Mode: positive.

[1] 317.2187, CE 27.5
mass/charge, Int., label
55.055, 26, 
56.966, 36, 
70.066, 30, 
72.082, 203, C4H10N+
84.081, 995, C5H10N+
86.097, 137, C5H12N+
98.976, 21, 
101.108, 37, 
129.102, 1000, C6H13N2O+
130.086, 23, 
133.061, 22, 
138.055, 31, 
143.118, 29, 
147.113, 39, 
157.134, 28, 
183.149, 22, 
186.124, 27, 
201.123, 32, 
218.150, 87, C9H20N3O3+ (loss of C5H9NO)
228.171, 103, C11H22N3O2+ (loss of C3H7NO2)
317.219, 310, C14H29N4O4+ (precursor)
Assignment: Likely formula C14H28N4O4 ([M+H]+, ion C14H29N4O4+).

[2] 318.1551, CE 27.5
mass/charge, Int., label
57.034, 62, C3H5O+
60.045, 137, 
61.029, 45, C2H5O2+
67.055, 43, C5H7+
69.034, 96, C4H5O+
69.071, 60, C5H9+
70.066, 73, 
72.082, 148, 
79.055, 64, C6H7+
81.034, 47, C5H5O+
81.070, 66, C6H9+
85.029, 379, C4H5O2+
86.097, 430, 
87.056, 64, 
91.055, 50, C7H7+
93.071, 90, C7H9+
95.086, 62, C7H11+
97.029, 105, C5H5O2+
98.097, 94, 
110.060, 45, 
121.065, 1000, C8H9O+
125.060, 50, C7H9O2+
126.092, 62, 
127.039, 72, C6H7O3+
128.107, 77, 
138.091, 151, 
139.075, 129, C8H11O2+
145.050, 81, C6H9O4+
156.102, 827, C8H14NO2+
173.129, 509, 
174.113, 148, C8H16NO3+
201.123, 169, 
240.196, 48, 
247.097, 45, C14H15O4+ (loss of H9NO3)
300.217, 155, 
318.152, 45, C14H24NO7+ (precursor)
Assignment: The ion is C14H24NO7+.

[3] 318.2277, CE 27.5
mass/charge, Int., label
55.055, 10, C4H7+
57.034, 51, C3H5O+
67.055, 19, C5H7+
69.071, 23, C5H9+
71.050, 7, C4H7O+
72.082, 45, C4H10N+
79.055, 53, C6H7+
81.071, 37, C6H9+
83.050, 20, C5H7O+
86.097, 13, C5H12N+
91.055, 21, C7H7+
93.070, 33, C7H9+
95.050, 17, C6H7O+
95.086, 34, C7H11+
97.065, 37, C6H9O+
98.097, 97, C6H12N+
99.081, 17, C6H11O+
105.070, 25, C8H9+
107.049, 11, C7H7O+
107.086, 10, C8H11+
113.096, 9, C7H13O+
117.070, 9, C9H9+
119.086, 25, C9H11+
121.101, 12, C9H13+
123.081, 10, C8H11O+
125.060, 65, C7H9O2+
133.101, 9, C10H13+
142.123, 34, C8H16NO+
143.070, 14, C7H11O3+
147.080, 8, C10H11O+
159.117, 12, C12H15+
240.196, 26, C14H26NO2+ (loss of C2H6O3)
256.228, 11, C15H30NO2+ (loss of CH2O3)
258.206, 9, C14H28NO3+ (loss of C2H4O2)
300.217, 62, C16H30NO4+ (loss of H2O)
318.227, 1000, C16H32NO5+ (precursor)
Assignment: Likely formula C16H31NO5 ([M+H]+, ion C16H32NO5+).

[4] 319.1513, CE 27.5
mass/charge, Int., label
56.050, 55, C3H6N+
70.066, 23, 
83.061, 28, 
95.061, 22, 
111.056, 64, C5H7N2O+
113.072, 31, 
120.044, 29, 
126.066, 30, 
127.074, 17, 
132.044, 108, C8H6NO+
134.060, 31, 
140.082, 26, 
150.055, 60, C8H8NO2+
151.061, 66, C6H7N4O+
176.071, 22, 
187.086, 34, C11H11N2O+
202.098, 32, 
203.082, 31, 
230.093, 33, 
231.076, 244, C12H11N2O3+ (loss of C2H8N4)
233.140, 65, C12H17N4O+ (loss of C2H2N2O2)
242.092, 17, 
257.104, 42, C13H13N4O2+ (loss of CH6N2O)
259.119, 235, C13H15N4O2+ (loss of CH4N2O)
260.101, 17, 
277.130, 841, C13H17N4O3+ (loss of CH2N2)
278.132, 27, 
284.114, 56, C14H14N5O2+ (loss of H2O + NH3)
301.141, 21, 
302.125, 451, C14H16N5O3+ (loss of NH3)
303.128, 19, 
319.151, 1000, C14H19N6O3+ (precursor)
Assignment: Best formula C14H18N6O3 as [M+H]+; not identified further.

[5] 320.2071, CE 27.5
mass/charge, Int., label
55.019, 26, 
55.055, 96, C4H7+
57.035, 57, C3H5O+
67.055, 232, C5H7+
69.071, 159, C5H9+
71.050, 33, 
79.055, 110, C6H7+
81.071, 798, C6H9+
83.050, 53, C5H7O+
83.086, 97, C6H11+
85.066, 43, C5H9O+
91.055, 169, C7H7+
93.070, 127, C7H9+
95.050, 42, C6H7O+
95.086, 158, C7H11+
97.065, 65, C6H9O+
105.070, 349, C8H9+
107.086, 110, C8H11+
109.065, 73, C7H9O+
109.102, 25, 
111.081, 25, 
119.086, 257, C9H11+
121.102, 212, C9H13+
123.081, 35, 
123.117, 371, C9H15+
127.075, 36, 
147.117, 727, C11H15+
157.102, 28, 
165.128, 376, C11H17O+
175.112, 38, 
183.138, 74, C11H19O2+
193.123, 36, 
229.144, 160, C12H21O4+ (loss of C3H9NO2)
267.159, 692, C15H23O4+ (loss of 2 H2O + NH3)
285.170, 1000, C15H25O5+ (loss of H2O + NH3)
286.172, 36, 
Assignment: Likely formula C15H26O6 ([M+NH4]+, ion C15H30NO6+).

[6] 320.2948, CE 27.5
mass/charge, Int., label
55.055, 67, C4H7+
58.065, 44, C3H8N+
69.071, 66, C5H9+
83.086, 32, 
91.055, 345, C7H7+
97.102, 29, 
105.070, 45, C8H9+
117.070, 39, 
131.086, 61, C10H11+
302.284, 1000, C21H36N+ (loss of H2O)
303.289, 58, 
320.295, 429, C21H38NO+ (precursor)
Assignment: Likely formula C21H37NO ([M+H]+, ion C21H38NO+).

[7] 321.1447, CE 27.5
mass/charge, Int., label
67.055, 105, C5H7+
70.066, 25, 
71.050, 23, 
81.071, 43, C6H9+
94.066, 82, C6H8N+
122.060, 301, C7H8NO+
136.076, 667, C8H10NO+
164.071, 1000, C9H10NO2+
165.074, 25, 
177.055, 24, 
182.081, 768, C9H12NO3+
183.084, 23, 
203.034, 28, 
Assignment: The ion is C16H21N2O5+.

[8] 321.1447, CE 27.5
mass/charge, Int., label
67.055, 105, C5H7+
70.066, 25, 
71.050, 23, 
81.071, 43, C6H9+
94.066, 82, C6H8N+
122.060, 301, C7H8NO+
136.076, 667, C8H10NO+
164.071, 1000, C9H10NO2+
165.074, 25, 
177.055, 24, 
182.081, 768, C9H12NO3+
183.084, 23, 
203.034, 28, 
Assignment: The ion is C16H21N2O5+.

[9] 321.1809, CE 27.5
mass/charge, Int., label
86.097, 1000, C5H12N+
103.055, 42, C8H7+
120.081, 968, C8H10N+
121.084, 23, 
128.107, 484, C7H14NO+
131.049, 24, 
156.102, 145, C8H14NO2+
166.086, 595, C9H12NO2+
Assignment: Likely formula C17H24N2O4 ([M+H]+, ion C17H25N2O4+).
Possible structures for C17H24N2O4 [M+H]+ (probability): CC(=O)NC(CC(C)C)C(=O)NC(Cc1ccccc1)C(=O)O 0.20 | CCC(C)C(NC(C)=O)C(=O)NC(Cc1ccccc1)C(=O)O (in silico) 0.16 | something else 0.64

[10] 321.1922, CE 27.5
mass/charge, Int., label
70.066, 40, 
72.082, 149, 
74.072, 23, 
89.039, 31, 
114.103, 44, C5H12N3+
117.034, 154, C8H5O+
128.118, 196, C6H14N3+
129.103, 31, C6H13N2O+
145.028, 629, C9H5O2+
145.145, 22, C6H17N4+
149.060, 54, C9H9O2+
177.055, 1000, C10H9O3+
178.058, 32, 
234.113, 29, 
247.144, 48, C14H19N2O2+ (loss of C2H6N2O)
248.128, 49, C14H18NO3+ (loss of C2H7N3)
265.155, 35, 
290.150, 25, C15H20N3O3+ (loss of CH5N)
304.165, 52, C16H22N3O3+ (loss of NH3)
321.192, 738, C16H25N4O3+ (precursor)
Assignment: Level 3: related to the [M+H]+ ion of Feruloyl agmatine, COc1cc(C=CC(=O)NCCCCN=C(N)N)ccc1O, with +CH2 (+14.0157 Da). 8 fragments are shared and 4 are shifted. Formula C16H24N4O3, [M+H]+. The scaffold is a hypothesis.

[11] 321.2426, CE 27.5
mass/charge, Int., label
55.055, 64, C4H7+
57.034, 18, 
57.071, 28, C4H9+
67.055, 52, C5H7+
69.071, 58, C5H9+
71.086, 23, C5H11+
79.055, 54, C6H7+
81.071, 76, C6H9+
83.086, 35, C6H11+
85.065, 21, C5H9O+
91.055, 104, C7H7+
92.058, 28, 
93.070, 74, C7H9+
95.086, 88, C7H11+
97.102, 27, C7H13+
105.070, 43, C8H9+
107.086, 56, C8H11+
109.065, 127, C7H9O+
109.101, 31, C8H13+
119.086, 47, C9H11+
121.101, 47, C9H13+
123.081, 397, C8H11O+
131.086, 29, C10H11+
133.101, 26, C10H13+
135.081, 51, C9H11O+
135.117, 19, 
137.096, 27, C9H13O+
147.117, 21, C11H15+
149.096, 25, C10H13O+
179.143, 493, C12H19O+
219.174, 27, C15H23O+
265.180, 108, C16H25O3+ (loss of C4H8)
275.200, 36, C18H27O2+ (loss of C2H6O)
303.234, 41, 
303.287, 254, 
321.242, 1000, C20H33O3+ (precursor)
Assignment: The ion is C20H33O3+.

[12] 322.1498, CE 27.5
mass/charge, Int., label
55.019, 57, C3H3O+
57.034, 85, C3H5O+
67.055, 78, C5H7+
69.034, 86, C4H5O+
69.071, 68, C5H9+
70.066, 66, 
72.082, 78, 
79.055, 246, C6H7+
81.071, 384, C6H9+
85.029, 74, C4H5O2+
91.055, 121, C7H7+
93.070, 101, C7H9+
95.013, 114, C5H3O2+
95.050, 71, C6H7O+
97.065, 157, C6H9O+
109.065, 233, C7H9O+
119.086, 84, C9H11+
139.039, 93, C7H7O3+
145.029, 98, C9H5O2+
147.081, 100, C10H11O+
163.075, 111, C10H11O2+
165.091, 183, C10H13O2+
173.117, 74, C9H17O3+
177.054, 126, C10H9O3+
181.086, 79, C10H13O3+
193.086, 224, C11H13O3+
197.044, 63, 
199.097, 135, C10H15O4+
209.081, 88, C11H13O4+
211.097, 146, C11H15O4+
227.092, 110, C11H15O5+ (loss of C2H9NO3)
234.113, 77, 
237.075, 57, C12H13O5+ (loss of CH11NO3)
255.086, 1000, C12H15O6+ (loss of CH9NO2)
269.103, 60, C13H17O6+ (loss of 2 H2O + NH3)
273.096, 62, C12H17O7+ (loss of CH7NO)
Assignment: Likely formula C13H20O8 ([M+NH4]+, ion C13H24NO8+).

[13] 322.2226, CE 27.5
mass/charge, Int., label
55.055, 190, C4H7+
67.055, 646, C5H7+
69.071, 198, C5H9+
69.101, 157, 
70.066, 310, 
72.082, 368, 
79.055, 436, C6H7+
81.071, 937, C6H9+
83.086, 125, C6H11+
91.055, 330, C7H7+
93.070, 648, C7H9+
95.086, 225, C7H11+
97.065, 220, C6H9O+
105.071, 126, C8H9+
107.086, 297, C8H11+
109.102, 153, C8H13+
117.070, 197, C9H9+
119.086, 178, C9H11+
131.086, 146, C10H11+
133.102, 207, C10H13+
135.117, 154, C10H15+
145.029, 483, 
149.133, 391, C11H17+
159.117, 309, C12H15+
173.118, 240, C9H17O3+
177.055, 624, 
177.127, 564, C12H17O+
179.144, 141, C12H19O+
193.087, 249, 
195.138, 274, C12H19O2+
209.081, 163, 
234.113, 359, 
255.085, 180, 
269.102, 133, 
269.175, 1000, C15H25O4+ (loss of 2 H2O + NH3)
305.187, 127, 
Assignment: The ion is C15H32NO6+.

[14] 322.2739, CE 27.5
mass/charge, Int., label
79.055, 57, C6H7+
81.071, 21, 
94.066, 39, 
96.081, 341, C6H10N+
98.097, 30, 
98.976, 20, 
114.092, 1000, C6H12NO+
277.009, 20, 
322.275, 370, C20H36NO2+ (precursor)
Assignment: The ion is C20H36NO2+.

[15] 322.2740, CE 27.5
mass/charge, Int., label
79.055, 37, 
94.065, 22, 
96.081, 361, C6H10N+
98.976, 27, 
114.092, 1000, C6H12NO+
258.998, 20, 
322.273, 269, C20H36NO2+ (precursor)
Assignment: The ion is C20H36NO2+.

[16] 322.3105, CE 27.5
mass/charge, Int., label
55.055, 29, C4H7+
56.050, 19, C3H6N+
57.034, 13, C3H5O+
57.071, 7, 
58.066, 40, C3H8N+
59.050, 17, C3H7O+
67.055, 81, C5H7+
69.071, 23, C5H9+
70.066, 18, C4H8N+
71.074, 8, 
72.082, 15, C4H10N+
79.055, 31, C6H7+
81.071, 52, C6H9+
82.945, 5, 
83.086, 8, 
84.081, 87, C5H10N+
88.076, 6, 
91.055, 11, C7H7+
93.070, 30, C7H9+
95.086, 38, C7H11+
96.081, 13, C6H10N+
98.097, 10, C6H12N+
98.976, 13, 
105.070, 9, C8H9+
107.086, 15, C8H11+
109.102, 13, C8H13+
110.097, 13, C7H12N+
112.112, 10, C7H14N+
116.986, 8, 
121.101, 9, C9H13+
164.921, 9, 
258.998, 8, 
277.008, 9, 
304.300, 210, C21H38N+ (loss of H2O)
305.303, 15, 
322.310, 1000, C21H40NO+ (precursor)
Assignment: The ion is C21H40NO+.

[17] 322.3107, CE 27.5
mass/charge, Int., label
55.055, 27, C4H7+
56.050, 8, 
58.066, 15, C3H8N+
67.055, 74, C5H7+
69.071, 34, C5H9+
70.066, 60, C4H8N+
71.050, 6, 
72.082, 9, 
79.055, 32, C6H7+
81.071, 56, C6H9+
83.086, 6, 
84.081, 29, C5H10N+
86.097, 9, 
88.076, 56, C4H10NO+
91.055, 10, 
93.070, 30, C7H9+
95.086, 34, C7H11+
96.081, 12, C6H10N+
98.097, 27, C6H12N+
98.976, 9, 
107.086, 16, C8H11+
109.102, 16, C8H13+
110.097, 28, C7H12N+
111.105, 9, 
112.112, 21, C7H14N+
116.986, 6, 
121.101, 10, 
124.112, 14, C8H14N+
258.997, 8, 
277.009, 12, 
304.300, 267, C21H38N+ (loss of H2O)
305.303, 21, 
322.310, 1000, C21H40NO+ (precursor)
Assignment: The ion is C21H40NO+.

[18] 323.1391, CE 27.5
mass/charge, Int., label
91.055, 84, C7H7+ benzyl/tropylium
119.049, 239, C8H7O+ from *C=Cc1ccc(O)cc1
147.044, 1000, C9H7O2+ coumaroyl acylium
148.047, 27, 
160.076, 129, C10H10NO+ from *CCc1c[nH]c2ccc(O)cc12
323.139, 24, C19H19N2O3+ (precursor)
Assignment: N-(p-Coumaroyl) serotonin, C19H18N2O3, [M+H]+, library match (level 2). SMILES c1c(O)ccc2[nH]cc(CCNC(=O)C=Cc3ccc(O)cc3)c12.

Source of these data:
Source given for the study: Pinellia ternata
Mass spectrometer: Q Exactive
Dataset: Reference metabolome of Pinellia ternata, several tissues, redundant spectra removed
